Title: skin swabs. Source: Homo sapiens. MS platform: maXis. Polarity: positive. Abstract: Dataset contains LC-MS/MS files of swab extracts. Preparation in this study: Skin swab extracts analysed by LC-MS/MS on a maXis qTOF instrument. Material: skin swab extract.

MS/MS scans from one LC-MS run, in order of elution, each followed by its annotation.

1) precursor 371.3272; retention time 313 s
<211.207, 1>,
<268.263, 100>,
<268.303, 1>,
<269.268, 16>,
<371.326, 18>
Ion formula C21H43N2O3+; adduct and structure open.

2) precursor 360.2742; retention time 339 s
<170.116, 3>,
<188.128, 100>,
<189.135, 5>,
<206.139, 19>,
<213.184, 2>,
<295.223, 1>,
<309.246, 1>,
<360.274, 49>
C19H38NO5+; most likely C19H37NO5 as [M+H]+. No structure assigned. Likely class: Fatty Acyls.
Structure candidates for C19H37NO5 [M+H]+, most likely first: 18% CCCCCCCCCC(=O)OCCCNC(=O)C(O)C(C)(C)CO (in silico); 82% something else

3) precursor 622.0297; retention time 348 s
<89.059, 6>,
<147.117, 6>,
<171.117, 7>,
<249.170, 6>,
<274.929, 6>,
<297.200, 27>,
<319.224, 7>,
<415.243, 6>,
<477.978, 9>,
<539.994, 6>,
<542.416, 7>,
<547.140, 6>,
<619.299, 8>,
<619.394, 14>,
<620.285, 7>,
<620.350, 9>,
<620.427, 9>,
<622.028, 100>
Unassigned.

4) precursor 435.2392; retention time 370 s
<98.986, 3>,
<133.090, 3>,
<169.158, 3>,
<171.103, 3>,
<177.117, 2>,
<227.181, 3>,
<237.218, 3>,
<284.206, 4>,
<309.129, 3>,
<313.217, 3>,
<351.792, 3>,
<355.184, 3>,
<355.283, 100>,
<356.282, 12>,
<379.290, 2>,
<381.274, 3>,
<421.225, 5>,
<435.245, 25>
C19H40NaO7S+; most likely C19H40O7S as [M+Na]+. No structure assigned.
Structure candidates for C19H40O7S [M+Na]+, most likely first: 46% 2-[2-(2-tridecoxyethoxy)ethoxy]ethyl hydrogen sulfate, CCCCCCCCCCCCCOCCOCCOCCOS(=O)(=O)O; 54% something else

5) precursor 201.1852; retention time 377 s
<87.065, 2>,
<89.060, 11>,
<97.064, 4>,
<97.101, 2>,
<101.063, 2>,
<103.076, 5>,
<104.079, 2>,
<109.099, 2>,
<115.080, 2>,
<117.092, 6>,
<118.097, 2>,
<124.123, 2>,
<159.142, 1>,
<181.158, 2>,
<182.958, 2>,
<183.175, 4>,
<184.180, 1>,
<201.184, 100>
C12H25O2+; most likely C12H24O2 as [M+H]+. No structure assigned.
Structure candidates for C12H24O2 [M+H]+, most likely first: 17% Decyl acetate, CCCCCCCCCCOC(C)=O; 12% Dodecanoic acid, CCCCCCCCCCCC(=O)O; 12% Ethyl decanoate, CCCCCCCCCC(=O)OCC; 4% Octyl butyrate, CCCCCCCCOC(=O)CCC; 55% something else

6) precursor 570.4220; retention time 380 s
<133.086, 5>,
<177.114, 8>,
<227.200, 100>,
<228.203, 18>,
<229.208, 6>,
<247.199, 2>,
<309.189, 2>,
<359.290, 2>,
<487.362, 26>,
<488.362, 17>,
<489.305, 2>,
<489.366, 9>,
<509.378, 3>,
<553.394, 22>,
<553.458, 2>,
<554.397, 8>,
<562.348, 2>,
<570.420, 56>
C28H60NO10+; most likely C28H56O10 as [M+NH4]+. No structure assigned. Likely class: Fatty Acyls.
Structure candidates for C28H56O10 [M+NH4]+, most likely first: 50% CCCCCCCCCCCC(=O)OCCOCCOCCOCCOCCOCCOCCOCCO; 50% something else

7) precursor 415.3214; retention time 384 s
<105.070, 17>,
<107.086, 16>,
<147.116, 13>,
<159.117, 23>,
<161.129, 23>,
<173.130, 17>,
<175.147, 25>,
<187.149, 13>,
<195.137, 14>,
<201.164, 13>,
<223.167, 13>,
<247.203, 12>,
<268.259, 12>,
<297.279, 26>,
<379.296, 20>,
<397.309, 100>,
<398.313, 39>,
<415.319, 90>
Peaks explained: 397.309 C27H41O2+, 297.279 C19H37O2+. Ion formula C27H43O3+; adduct and structure open.

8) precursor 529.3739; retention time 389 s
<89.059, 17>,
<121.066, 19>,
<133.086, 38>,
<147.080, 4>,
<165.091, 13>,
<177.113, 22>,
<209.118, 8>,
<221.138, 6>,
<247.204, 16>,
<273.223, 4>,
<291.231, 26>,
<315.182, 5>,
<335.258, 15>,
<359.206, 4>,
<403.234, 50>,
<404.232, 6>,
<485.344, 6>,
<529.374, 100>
Main product ions: 403.234 C20H35O8+, 291.231 C19H31O2+. C29H53O8+; most likely C29H52O8 as [M+H]+. No structure assigned.
Structure candidates for C29H52O8 [M+H]+, most likely first: 9% CCCCCCC(C)(C)c1ccc(OCCOCCOCCOCCOCCOCCOCCO)cc1; 8% CCCCCCCCCc1ccc(OCCOCCOCCOCCOCCOCCOCCO)cc1; 83% something else

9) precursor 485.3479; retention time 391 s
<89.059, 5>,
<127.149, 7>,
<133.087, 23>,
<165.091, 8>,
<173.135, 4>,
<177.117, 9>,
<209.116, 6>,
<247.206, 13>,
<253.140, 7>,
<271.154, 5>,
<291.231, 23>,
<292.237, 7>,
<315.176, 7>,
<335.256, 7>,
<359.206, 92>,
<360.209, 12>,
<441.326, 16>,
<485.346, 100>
C27H49O7+; most likely C27H48O7 as [M+H]+. No structure assigned. Likely class: Benzene and substituted derivatives.
Structure candidates for C27H48O7 [M+H]+, most likely first: 26% CCCCCCC(C)(C)c1ccc(OCCOCCOCCOCCOCCOCCO)cc1; 5% CCCCCCCCCc1ccc(OCCOCCOCCOCCOCCOCCO)cc1; 69% something else

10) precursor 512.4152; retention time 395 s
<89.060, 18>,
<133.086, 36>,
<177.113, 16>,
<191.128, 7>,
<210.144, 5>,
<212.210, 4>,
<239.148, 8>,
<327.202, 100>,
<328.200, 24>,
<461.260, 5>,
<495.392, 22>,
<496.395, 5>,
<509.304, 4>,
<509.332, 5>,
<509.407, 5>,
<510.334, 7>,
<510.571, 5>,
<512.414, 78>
Peaks explained: 328.200 C13H30NO8+, 327.202 C14H31O8+, 133.086 C6H13O3+. Ion formula C26H58NO8+; adduct and structure open. Likely class: Organooxygen compounds.

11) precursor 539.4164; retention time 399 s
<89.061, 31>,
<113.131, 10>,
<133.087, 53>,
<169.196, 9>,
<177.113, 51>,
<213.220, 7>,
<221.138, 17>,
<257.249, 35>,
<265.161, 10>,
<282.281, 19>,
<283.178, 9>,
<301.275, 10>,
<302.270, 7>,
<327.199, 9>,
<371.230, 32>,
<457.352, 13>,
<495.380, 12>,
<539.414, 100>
C28H59O9+; most likely C28H58O9 as [M+H]+. No structure assigned. Likely class: Organooxygen compounds.
Structure candidates for C28H58O9 [M+H]+, most likely first: 50% Octaethylene glycol monododecyl ether, CCCCCCCCCCCCOCCOCCOCCOCCOCCOCCOCCOCCO; 50% something else

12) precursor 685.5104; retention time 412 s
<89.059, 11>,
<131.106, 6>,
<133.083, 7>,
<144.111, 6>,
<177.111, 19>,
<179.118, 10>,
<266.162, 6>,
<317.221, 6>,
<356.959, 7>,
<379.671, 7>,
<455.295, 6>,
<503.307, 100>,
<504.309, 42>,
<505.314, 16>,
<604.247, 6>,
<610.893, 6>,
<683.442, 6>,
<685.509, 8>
Ion formula C35H73O12+; adduct and structure open. This ion alone may not settle the call.

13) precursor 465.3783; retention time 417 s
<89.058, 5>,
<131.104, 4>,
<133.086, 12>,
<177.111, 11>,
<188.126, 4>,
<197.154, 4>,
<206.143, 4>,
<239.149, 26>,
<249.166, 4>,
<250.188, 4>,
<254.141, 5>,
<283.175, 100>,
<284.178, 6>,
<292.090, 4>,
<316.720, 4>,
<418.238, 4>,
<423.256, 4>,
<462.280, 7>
Fragment formulas: 283.175 C12H27O7+, 239.149 C10H23O6+. C25H53O7+; most likely C25H52O7 as [M+H]+. No structure assigned. Likely class: Organooxygen compounds.
Structure candidates for C25H52O7 [M+H]+, most likely first: 8% CCCCCCCCCCCCCOCCOCCOCCOCCOCCOCCO; 4% CCCCCCCCC(CCCC)OCCOCCOCCOCCOCCOCCO; 4% CCCCCCCC(CCCCC)OCCOCCOCCOCCOCCOCCO; 3% CCCCCCCCCCCC(C)OCCOCCOCCOCCOCCOCCO (in silico); 81% something else

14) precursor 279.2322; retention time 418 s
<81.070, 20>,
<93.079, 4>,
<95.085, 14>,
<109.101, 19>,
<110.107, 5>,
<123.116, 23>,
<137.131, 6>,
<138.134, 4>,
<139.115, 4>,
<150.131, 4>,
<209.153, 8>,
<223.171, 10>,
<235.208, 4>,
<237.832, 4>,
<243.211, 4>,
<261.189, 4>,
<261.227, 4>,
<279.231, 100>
Ion formula C18H31O2+; adduct and structure open.

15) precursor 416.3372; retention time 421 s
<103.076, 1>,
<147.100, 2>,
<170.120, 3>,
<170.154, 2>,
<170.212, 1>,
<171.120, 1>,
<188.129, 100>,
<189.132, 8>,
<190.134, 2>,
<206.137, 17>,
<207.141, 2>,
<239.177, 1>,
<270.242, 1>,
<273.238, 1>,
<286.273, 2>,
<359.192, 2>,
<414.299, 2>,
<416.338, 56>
Fragments: 206.137 C9H20NO4+, 188.129 C9H18NO3+. C23H46NO5+; most likely C23H45NO5 as [M+H]+. No structure assigned. Likely class: Fatty Acyls.
Structure candidates for C23H45NO5 [M+H]+, most likely first: 14% CCCCCCCCCCCCCC(=O)OCCCNC(=O)C(O)C(C)(C)CO (in silico); 86% something else

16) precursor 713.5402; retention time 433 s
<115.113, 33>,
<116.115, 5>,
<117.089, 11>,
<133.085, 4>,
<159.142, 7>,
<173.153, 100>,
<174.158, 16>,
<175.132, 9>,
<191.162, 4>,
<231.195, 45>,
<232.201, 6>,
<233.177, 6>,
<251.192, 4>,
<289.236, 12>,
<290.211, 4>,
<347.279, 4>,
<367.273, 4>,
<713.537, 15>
Ion formula C37H77O12+; adduct and structure open. Likely class: Organooxygen compounds.

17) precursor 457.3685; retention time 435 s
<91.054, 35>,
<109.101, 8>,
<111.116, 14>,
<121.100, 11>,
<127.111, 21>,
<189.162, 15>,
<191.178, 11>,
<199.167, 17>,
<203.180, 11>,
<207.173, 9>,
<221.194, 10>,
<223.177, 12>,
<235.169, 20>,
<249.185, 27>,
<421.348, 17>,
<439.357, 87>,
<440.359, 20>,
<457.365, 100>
Assigned ions: 439.357 C30H47O2+, 249.185 C16H25O2+, 91.054 C7H7+. Ion formula C30H49O3+; adduct and structure open.
Structure candidates for C30H48O3 [M+H]+, most likely first: 7% Ursolic acid (Malol), CC1CC(C(=O)O)C2CCC3(C)C(=CCC4C5(C)CCC(O)C(C)(C)C5CCC43C)C2C1C; 5% CC1(C)CCCC(C)(C2CCC3(C)C2C(=O)CC2C4(C)CCC(=O)C(C)(C)C4CCC23C)O1; 4% Oleanolic Acid (Caryophyllin), CC1(C)CC(C(=O)O)C2CCC3(C)C(=CCC4C5(C)CCC(O)C(C)(C)C5CCC43C)C2C1; 4% Katonic acid, CC1(C(=O)O)CCC2(C)CCC3(C)C(=CCC4C5(C)CCC(O)C(C)(C)C5CCC43C)C2C1; 80% something else

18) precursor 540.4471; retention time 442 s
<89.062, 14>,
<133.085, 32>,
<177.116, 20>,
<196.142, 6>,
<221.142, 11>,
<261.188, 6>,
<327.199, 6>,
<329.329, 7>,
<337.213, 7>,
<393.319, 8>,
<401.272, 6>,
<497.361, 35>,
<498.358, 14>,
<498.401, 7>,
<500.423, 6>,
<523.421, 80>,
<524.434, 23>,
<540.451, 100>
Ion formula C28H62NO8+; adduct and structure open. This ion alone may not settle the call.

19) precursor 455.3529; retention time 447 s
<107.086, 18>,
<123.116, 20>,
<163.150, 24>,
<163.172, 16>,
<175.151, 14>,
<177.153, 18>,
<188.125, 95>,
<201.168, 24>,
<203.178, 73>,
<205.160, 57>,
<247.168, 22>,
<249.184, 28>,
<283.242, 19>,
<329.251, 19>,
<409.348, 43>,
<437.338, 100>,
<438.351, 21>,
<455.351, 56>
Ion formula C30H47O3+; adduct and structure open.

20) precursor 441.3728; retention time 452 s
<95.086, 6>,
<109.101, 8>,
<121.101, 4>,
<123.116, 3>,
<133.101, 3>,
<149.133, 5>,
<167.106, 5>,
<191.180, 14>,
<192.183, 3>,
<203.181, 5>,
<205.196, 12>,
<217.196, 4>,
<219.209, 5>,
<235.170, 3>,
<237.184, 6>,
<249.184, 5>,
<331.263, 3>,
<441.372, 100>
Peaks explained: 237.184 C15H25O2+, 205.196 C15H25+, 191.180 C14H23+, 109.101 C8H13+. Ion formula C30H49O2+; adduct and structure open.

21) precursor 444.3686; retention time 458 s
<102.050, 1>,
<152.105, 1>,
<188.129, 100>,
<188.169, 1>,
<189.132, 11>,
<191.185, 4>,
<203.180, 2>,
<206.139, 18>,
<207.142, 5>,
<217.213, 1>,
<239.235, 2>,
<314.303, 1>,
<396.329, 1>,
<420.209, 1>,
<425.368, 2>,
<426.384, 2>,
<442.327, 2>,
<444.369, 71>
Main product ions: 206.139 C9H20NO4+, 188.129 C9H18NO3+. C25H50NO5+; most likely C25H49NO5 as [M+H]+. No structure assigned. Likely class: Fatty Acyls.
Structure candidates for C25H49NO5 [M+H]+, most likely first: 21% CCCCCCCCCCCCCCCC(=O)OCCCNC(=O)C(O)C(C)(C)CO (in silico); 6% CCCCCCCCCCCCCCCC(=O)OCC(C)(C)C(O)C(=O)NCCCO; 73% something else

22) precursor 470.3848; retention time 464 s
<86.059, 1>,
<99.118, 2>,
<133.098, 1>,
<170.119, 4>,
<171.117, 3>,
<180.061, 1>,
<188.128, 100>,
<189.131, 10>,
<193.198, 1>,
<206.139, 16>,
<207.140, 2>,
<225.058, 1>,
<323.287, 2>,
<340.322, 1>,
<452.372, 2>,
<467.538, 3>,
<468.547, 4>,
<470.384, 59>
Peaks explained: 206.139 C9H20NO4+, 188.128 C9H18NO3+, 170.119 C9H16NO2+. C27H52NO5+; most likely C27H51NO5 as [M+H]+. No structure assigned. Likely class: Fatty Acyls.

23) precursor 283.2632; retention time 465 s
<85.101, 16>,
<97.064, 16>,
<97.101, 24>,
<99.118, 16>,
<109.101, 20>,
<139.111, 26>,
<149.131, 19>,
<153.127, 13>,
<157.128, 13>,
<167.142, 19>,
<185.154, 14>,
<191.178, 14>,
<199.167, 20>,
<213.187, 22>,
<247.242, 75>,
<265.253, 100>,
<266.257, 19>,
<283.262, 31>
Tentative: FA 18:1 (C18H34O2, [M+H]+). Belongs to fatty acid.
